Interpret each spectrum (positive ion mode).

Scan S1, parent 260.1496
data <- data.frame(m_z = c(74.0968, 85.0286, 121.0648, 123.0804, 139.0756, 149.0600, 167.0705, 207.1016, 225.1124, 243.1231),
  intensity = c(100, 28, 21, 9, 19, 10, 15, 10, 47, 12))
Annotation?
The ion is C12H22NO5+. Estimated probability 1.00. It comes off at 2.3 min.
Peak formulas, by exact mass: 85.0286: C4H5O2+; 121.0648: C8H9O+; 123.0804: C8H11O+; 139.0756: C8H11O2+; 149.0600: C9H9O2+; 167.0705: C9H11O3+ (C3H11NO2 lost); 207.1016: C12H15O3+ (2 H2O + NH3 lost); 225.1124: C12H17O4+ (H2O + NH3 lost); 243.1231: C12H19O5+ (NH3 lost)

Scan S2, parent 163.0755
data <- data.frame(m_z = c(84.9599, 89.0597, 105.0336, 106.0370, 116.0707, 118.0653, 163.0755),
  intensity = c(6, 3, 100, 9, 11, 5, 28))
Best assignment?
The ion is C10H11O2+. Estimated probability 1.00. It comes off at 2.4 min.
Ranked candidates for C10H10O2 [M+H]+: Benzoylacetone, CC(=O)CC(=O)c1ccccc1, p=30%; Allyl benzoate, C=CCOC(=O)c1ccccc1, p=10%; none of these, p=60%
Peak formulas, by exact mass: 105.0336: C7H5O+ (C3H6O lost); 163.0755: C10H11O2+ precursor

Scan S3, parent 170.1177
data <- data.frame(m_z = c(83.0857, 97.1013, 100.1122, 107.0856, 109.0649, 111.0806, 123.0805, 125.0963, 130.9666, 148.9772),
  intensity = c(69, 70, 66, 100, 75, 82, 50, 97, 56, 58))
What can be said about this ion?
The ion is C9H16NO2+. Estimated probability 1.00. It comes off at 2.4 min.
Peak formulas, by exact mass: 83.0857: C6H11+ (C3H5NO2 lost); 97.1013: C7H13+ (C2H3NO2 lost); 107.0856: C8H11+ (CH5NO2 lost); 109.0649: C7H9O+ (C2H7NO lost); 111.0806: C7H11O+ (C2H5NO lost); 123.0805: C8H11O+ (CH5NO lost); 125.0963: C8H13O+ (CH3NO lost)

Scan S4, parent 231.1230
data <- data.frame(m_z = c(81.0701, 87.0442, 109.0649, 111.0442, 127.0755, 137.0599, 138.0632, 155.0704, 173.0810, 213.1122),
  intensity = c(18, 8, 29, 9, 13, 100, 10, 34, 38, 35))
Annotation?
Ion formula probably C11H19O5+. Estimated probability 0.82. It comes off at 2.4 min.
Peak formulas, by exact mass: 81.0701: C6H9+; 87.0442: C4H7O2+; 109.0649: C7H9O+; 111.0442: C6H7O2+; 127.0755: C7H11O2+; 137.0599: C8H9O2+ (C3H10O3 lost); 155.0704: C8H11O3+ (C3H8O2 lost); 173.0810: C8H13O4+ (C3H6O lost); 213.1122: C11H17O4+ (H2O lost)

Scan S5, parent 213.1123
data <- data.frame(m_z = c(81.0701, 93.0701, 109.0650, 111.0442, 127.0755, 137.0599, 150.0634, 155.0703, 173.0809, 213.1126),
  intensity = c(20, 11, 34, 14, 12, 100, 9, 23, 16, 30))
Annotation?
The ion is C11H17O4+. Estimated probability 0.99. It comes off at 2.4 min.
Peak formulas, by exact mass: 81.0701: C6H9+; 93.0701: C7H9+; 109.0650: C7H9O+; 111.0442: C6H7O2+; 127.0755: C7H11O2+ (C4H6O2 lost); 137.0599: C8H9O2+ (C3H8O2 lost); 155.0703: C8H11O3+ (C3H6O lost); 173.0809: C8H13O4+ (C3H4 lost); 213.1126: C11H17O4+ precursor

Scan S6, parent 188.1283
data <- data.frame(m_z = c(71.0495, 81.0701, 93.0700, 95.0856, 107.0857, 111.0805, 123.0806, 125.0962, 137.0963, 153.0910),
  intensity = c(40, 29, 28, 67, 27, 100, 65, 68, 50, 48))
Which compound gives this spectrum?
Likely formula C9H14O3 ([M+NH4]+, ion C9H18NO3+). Estimated probability 0.91. It comes off at 2.4 min.
Peak formulas, by exact mass: 71.0495: C4H7O+; 81.0701: C6H9+; 93.0700: C7H9+ (C2H9NO3 lost); 95.0856: C7H11+ (C2H7NO3 lost); 107.0857: C8H11+ (CH7NO3 lost); 111.0805: C7H11O+ (C2H7NO2 lost); 123.0806: C8H11O+ (CH7NO2 lost); 125.0962: C8H13O+ (CH5NO2 lost); 153.0910: C9H13O2+ (H2O + NH3 lost)

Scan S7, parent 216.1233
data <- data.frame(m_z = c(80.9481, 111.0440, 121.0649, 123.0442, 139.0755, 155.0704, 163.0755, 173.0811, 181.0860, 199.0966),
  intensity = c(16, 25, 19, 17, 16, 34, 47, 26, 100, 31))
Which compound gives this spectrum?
The ion is C10H18NO4+. Estimated probability 1.00. It comes off at 2.4 min.
Peak formulas, by exact mass: 111.0440: C6H7O2+; 121.0649: C8H9O+ (C2H9NO3 lost); 123.0442: C7H7O2+ (C3H11NO2 lost); 139.0755: C8H11O2+ (C2H7NO2 lost); 155.0704: C8H11O3+ (C2H7NO lost); 163.0755: C10H11O2+ (2 H2O + NH3 lost); 173.0811: C8H13O4+ (C2H5N lost); 181.0860: C10H13O3+ (H2O + NH3 lost); 199.0966: C10H15O4+ (NH3 lost)

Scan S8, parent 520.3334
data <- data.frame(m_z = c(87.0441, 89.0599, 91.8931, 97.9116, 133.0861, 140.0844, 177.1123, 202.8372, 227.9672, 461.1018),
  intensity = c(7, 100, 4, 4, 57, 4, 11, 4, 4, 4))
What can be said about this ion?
Best structure, with high confidence: undecaethylene glycol, OCCOCCOCCOCCOCCOCCOCCOCCOCCOCCOCCO (C22H46O12, [M+NH4]+). Class: Organooxygen compounds. Estimated probability 0.94. It comes off at 2.5 min.
Ranked candidates for C22H46O12 [M+NH4]+: undecaethylene glycol, OCCOCCOCCOCCOCCOCCOCCOCCOCCOCCOCCO, p=94%; none of these, p=6%
Peak formulas, by exact mass: 87.0441: C4H7O2+; 89.0599: C4H9O2+ (piece *CCOCCO); 133.0861: C6H13O3+ (piece *CCOCCOCCO); 177.1123: C8H17O4+ (piece *CCOCCOCCOCCO)

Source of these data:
Sample origin: Mus musculus
Mass spectrometer: Q Exactive
Method: C18 positive mode DDA Q Exactive
Material: serum
Study: Maternal Infant Mouse Antibiotics
